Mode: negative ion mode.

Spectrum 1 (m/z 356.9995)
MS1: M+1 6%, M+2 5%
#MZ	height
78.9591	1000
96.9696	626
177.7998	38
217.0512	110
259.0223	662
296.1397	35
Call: Ion formula C6H15O13P2-; adduct and structure open. Observed at 590 s. CE 57.
Annotated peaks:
259.0223: C6H12O9P- (H3PO4 lost)
96.9696: H2O4P-
78.9591: O3P-

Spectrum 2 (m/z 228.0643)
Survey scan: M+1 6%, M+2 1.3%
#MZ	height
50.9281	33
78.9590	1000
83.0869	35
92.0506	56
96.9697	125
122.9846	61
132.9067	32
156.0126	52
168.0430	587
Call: Ion formula C6H15NO6P-; adduct and structure open. Observed at 591 s. CE 57.
Annotated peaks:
168.0430: C4H11NO4P- (C2H4O2 lost)
122.9846: C2H4O4P-
96.9697: H2O4P-
92.0506: C6H6N-
78.9590: O3P-

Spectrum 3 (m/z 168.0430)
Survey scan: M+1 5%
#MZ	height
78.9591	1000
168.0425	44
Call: Ion C4H11NO4P-, likely [M-H]- of C4H12NO4P; structure open. Observed at 591 s. CE 57.
Annotated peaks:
168.0425: C4H11NO4P- precursor
78.9591: O3P- (C4H11NO lost)
Candidates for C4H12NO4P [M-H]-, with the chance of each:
33% Demanyl phosphate, CN(C)CCOP(=O)(O)O
7% 3-aminobutan-2-yl dihydrogen phosphate, CC(N)C(C)OP(=O)(O)O
5% (2-amino-2-methylpropyl) dihydrogen phosphate, CC(C)(N)COP(=O)(O)O
3% 2-aminoethyl ethyl hydrogen phosphate, CCOP(=O)(O)OCCN (in silico)
52% none of these

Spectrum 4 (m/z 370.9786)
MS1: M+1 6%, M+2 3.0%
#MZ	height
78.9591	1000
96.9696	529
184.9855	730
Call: Ion formula C6H13O14P2-; adduct and structure open. Observed at 592 s. CE 57.
Annotated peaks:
184.9855: C3H6O7P-
96.9696: H2O4P-
78.9591: O3P-

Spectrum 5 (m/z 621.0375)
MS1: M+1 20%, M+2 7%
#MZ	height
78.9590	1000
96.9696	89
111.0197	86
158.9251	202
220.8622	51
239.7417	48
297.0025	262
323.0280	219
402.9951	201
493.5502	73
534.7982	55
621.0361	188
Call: Ion formula C17H23N2O19P2-; adduct and structure open. Likely class: Pyrimidine nucleotides. Observed at 594 s. CE 57.
Annotated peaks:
621.0361: C17H23N2O19P2- precursor
323.0280: C9H12N2O9P-
297.0025: C8H10O10P-
111.0197: C4H3N2O2-
96.9696: H2O4P-
78.9590: O3P-

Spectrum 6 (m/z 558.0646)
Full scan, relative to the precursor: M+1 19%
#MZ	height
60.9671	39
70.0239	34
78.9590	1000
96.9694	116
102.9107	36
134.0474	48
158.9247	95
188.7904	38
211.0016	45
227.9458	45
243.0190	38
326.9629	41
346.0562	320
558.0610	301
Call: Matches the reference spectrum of Adenosine 5'-diphosphoribose. Formula C15H23N5O14P2, ion [M-H]-, structure Nc1ncnc2c1ncn2C1OC(COP(=O)(O)OP(=O)(O)OCC2OC(O)C(O)C2O)C(O)C1O. Ambiguous: Nc1ncnc2c1ncn2C1OC(COP(=O)(O)OP(=O)(O)OCC(O)C(O)C(O)C=O)C(O)C1O fits too. Observed at 595 s. CE 57.
Annotated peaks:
558.0610: C15H22N5O14P2- precursor
346.0562: C10H13N5O7P-
134.0474: C5H4N5-
96.9694: H2O4P-
78.9590: O3P-

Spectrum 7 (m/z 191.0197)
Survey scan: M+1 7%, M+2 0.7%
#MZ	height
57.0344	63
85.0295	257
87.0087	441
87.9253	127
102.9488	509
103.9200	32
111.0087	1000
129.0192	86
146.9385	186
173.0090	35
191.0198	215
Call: Neutral formula C6H8O7 ([M-H]-); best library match Citric acid, SMILES O=C(O)CC(O)(CC(=O)O)C(=O)O. Observed at 595 s. CE 57.
Annotated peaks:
191.0198: C6H7O7- precursor
173.0090: C6H5O6- (H2O lost)
129.0192: C5H5O4- (CH2O3 lost)
111.0087: C5H3O3- (CH4O4 lost)
87.0087: C3H3O3-
85.0295: C4H5O2-
57.0344: C3H5O-

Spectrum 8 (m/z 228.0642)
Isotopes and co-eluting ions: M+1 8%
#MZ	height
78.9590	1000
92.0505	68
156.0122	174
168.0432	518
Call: Ion formula C6H15NO6P-; adduct and structure open. Observed at 595 s. CE 57.
Annotated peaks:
168.0432: C4H11NO4P- (C2H4O2 lost)
92.0505: C6H6N-
78.9590: O3P-

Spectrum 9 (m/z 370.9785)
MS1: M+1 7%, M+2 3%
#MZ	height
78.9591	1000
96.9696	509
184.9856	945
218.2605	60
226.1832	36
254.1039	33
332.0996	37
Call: Ion formula C6H13O14P2-; adduct and structure open. Observed at 596 s. CE 57.
Annotated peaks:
184.9856: C3H6O7P-
96.9696: H2O4P-
78.9591: O3P-

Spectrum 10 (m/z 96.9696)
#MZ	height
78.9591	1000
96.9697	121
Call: Ion formula H2O4P-; adduct and structure open. Possibly formed in the source. Observed at 597 s. CE 57.
Annotated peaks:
96.9697: H2O4P- precursor
78.9591: O3P- (H2O lost)

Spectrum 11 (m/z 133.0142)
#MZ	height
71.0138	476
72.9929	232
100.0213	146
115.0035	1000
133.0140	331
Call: Ion formula C4H5O5-; adduct and structure open. Observed at 598 s. CE 57.
Annotated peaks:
133.0140: C4H5O5- precursor
115.0035: C4H3O4- (H2O lost)
72.9929: C2HO3- (C2H4O2 lost)
71.0138: C3H3O2- (CH2O3 lost)

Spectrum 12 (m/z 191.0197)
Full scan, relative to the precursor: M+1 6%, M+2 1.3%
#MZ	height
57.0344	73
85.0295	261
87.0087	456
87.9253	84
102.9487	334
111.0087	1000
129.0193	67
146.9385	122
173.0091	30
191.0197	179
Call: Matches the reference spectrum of Citric acid. Formula C6H8O7, ion [M-H]-, structure O=C(O)CC(O)(CC(=O)O)C(=O)O. Observed at 600 s. CE 57.
Annotated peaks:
191.0197: C6H7O7- precursor
173.0091: C6H5O6- (H2O lost)
129.0193: C5H5O4- (CH2O3 lost)
111.0087: C5H3O3- (CH4O4 lost)
87.0087: C3H3O3-
85.0295: C4H5O2-
57.0344: C3H5O-

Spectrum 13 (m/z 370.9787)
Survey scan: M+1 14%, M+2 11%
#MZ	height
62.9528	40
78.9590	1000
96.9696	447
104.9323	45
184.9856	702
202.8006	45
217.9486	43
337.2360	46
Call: Ion formula C6H13O14P2-; adduct and structure open. Observed at 601 s. CE 57.
Annotated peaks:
184.9856: C3H6O7P-
96.9696: H2O4P-
78.9590: O3P-

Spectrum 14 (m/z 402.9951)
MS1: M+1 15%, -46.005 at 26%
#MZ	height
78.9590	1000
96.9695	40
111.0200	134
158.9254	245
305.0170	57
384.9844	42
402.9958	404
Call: Ion formula C9H13N2O12P2-; adduct and structure open. Observed at 601 s. CE 57.
Annotated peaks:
402.9958: C9H13N2O12P2- precursor
384.9844: C9H11N2O11P2- (H2O lost)
305.0170: C9H10N2O8P- (H3PO4 lost)
111.0200: C4H3N2O2-
96.9695: H2O4P-
78.9590: O3P-

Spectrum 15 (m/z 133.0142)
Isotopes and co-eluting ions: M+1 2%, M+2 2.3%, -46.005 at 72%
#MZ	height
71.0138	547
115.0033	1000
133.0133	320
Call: Ion formula C4H5O5-; adduct and structure open. Observed at 602 s. CE 57.
Annotated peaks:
133.0133: C4H5O5- precursor
115.0033: C4H3O4- (H2O lost)
71.0138: C3H3O2- (CH2O3 lost)

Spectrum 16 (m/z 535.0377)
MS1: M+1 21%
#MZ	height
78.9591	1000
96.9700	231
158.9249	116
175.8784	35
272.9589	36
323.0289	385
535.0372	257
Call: C14H22N2O16P2, [M-H]-: UDP-xylose or an isomer (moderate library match). O=c1ccn(C2OC(COP(=O)(O)OP(=O)(O)OC3OCC(O)C(O)C3O)C(O)C2O)c(=O)[nH]1. Observed at 603 s. CE 57.
Annotated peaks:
535.0372: C14H21N2O16P2- precursor
323.0289: C9H12N2O9P-
96.9700: H2O4P-
78.9591: O3P-

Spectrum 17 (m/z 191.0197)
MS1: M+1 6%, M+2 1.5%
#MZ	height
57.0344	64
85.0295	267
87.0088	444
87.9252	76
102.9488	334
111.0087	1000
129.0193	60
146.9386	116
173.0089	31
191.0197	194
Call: C6H8O7, seen as [M-H]-. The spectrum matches Citric acid, O=C(O)CC(O)(CC(=O)O)C(=O)O (MSI level 2). Observed at 604 s. CE 57.
Annotated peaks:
191.0197: C6H7O7- precursor
173.0089: C6H5O6- (H2O lost)
129.0193: C5H5O4- (CH2O3 lost)
111.0087: C5H3O3- (CH4O4 lost)
87.0088: C3H3O3-
85.0295: C4H5O2-
57.0344: C3H5O-

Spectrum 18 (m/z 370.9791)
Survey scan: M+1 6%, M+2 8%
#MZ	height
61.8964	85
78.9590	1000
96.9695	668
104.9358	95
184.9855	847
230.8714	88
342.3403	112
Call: Ion formula C6H13O14P2-; adduct and structure open. Observed at 605 s. CE 57.
Annotated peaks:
184.9855: C3H6O7P-
96.9695: H2O4P-
78.9590: O3P-

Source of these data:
Sample origin: Homo sapiens
Mass spectrometer: Thermo Q Exactive HF hybrid Orbitrap
Preparation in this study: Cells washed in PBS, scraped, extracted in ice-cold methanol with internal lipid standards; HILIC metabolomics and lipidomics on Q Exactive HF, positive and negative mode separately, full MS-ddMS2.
Run details: time: 4 days; strain: A549; material: A549 cells; treatment: mock infection (DMEM only); genotype: Human
Title: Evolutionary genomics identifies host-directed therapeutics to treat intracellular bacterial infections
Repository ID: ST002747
